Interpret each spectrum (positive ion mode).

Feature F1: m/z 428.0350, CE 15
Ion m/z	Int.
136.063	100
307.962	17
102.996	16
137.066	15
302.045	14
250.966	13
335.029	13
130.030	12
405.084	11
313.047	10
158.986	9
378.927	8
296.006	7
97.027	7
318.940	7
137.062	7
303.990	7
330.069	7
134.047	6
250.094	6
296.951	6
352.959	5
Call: Fragments: 352.959 C8H7N2O10P2+, 313.047 C7H15N4O6P2+, 97.027 C5H5O2+. Adenosine 3',5'-diphosphate, Nc1ncnc2c1ncn2C1OC(COP(=O)(O)O)C(OP(=O)(O)O)C1O or a close isomer (C10H15N5O10P2, [M+H]+). tR 267 s.
Ranked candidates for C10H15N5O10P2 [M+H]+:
Adenosine 5'-diphosphate, Nc1ncnc2c1ncn2C1OC(COP(=O)(O)OP(=O)(O)O)C(O)C1O, p=30%
Adenosine 3',5'-diphosphate, Nc1ncnc2c1ncn2C1OC(COP(=O)(O)O)C(OP(=O)(O)O)C1O, p=12%
adenosine-2'-5'-diphosphate, Nc1ncnc2c1ncn2C1OC(COP(=O)(O)O)C(O)C1OP(=O)(O)O, p=5%
Nc1ncnc2c1ncn2C1OC(COP(=O)(O)O)C(O)(P(=O)(O)O)C1O, p=5%
none of these, p=48%

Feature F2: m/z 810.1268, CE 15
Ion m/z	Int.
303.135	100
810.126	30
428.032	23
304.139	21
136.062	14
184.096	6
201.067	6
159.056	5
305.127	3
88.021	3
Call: Acetyl-CoA, C23H38N7O17P3S, [M+H]+, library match (level 2). SMILES CC(=O)SCCNC(=O)CCNC(=O)C(O)C(C)(C)COP(=O)(O)OP(=O)(O)OCC1OC(n2cnc3c(N)ncnc32)C(O)C1OP(=O)(O)O. Class: Fatty Acyls. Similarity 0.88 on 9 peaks. tR 267 s.

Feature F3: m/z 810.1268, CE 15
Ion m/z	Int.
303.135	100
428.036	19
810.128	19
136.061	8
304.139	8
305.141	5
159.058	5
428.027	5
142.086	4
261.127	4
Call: Level 2: Acetyl-CoA | C23H38N7O17P3S | [M+H]+ | c1nc2c(N)ncnc2n1C1OC(COP(=O)(O)OP(=O)(O)OCC(C)(C)C(O)C(=O)NCCC(=O)NCCSC(C)=O)C(OP(=O)(O)O)C1O. Compound class: Lipids and lipid-like molecules / Fatty Acyls. tR 268 s.

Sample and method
Mass spectrometer: Waters SYNAPT G2-S
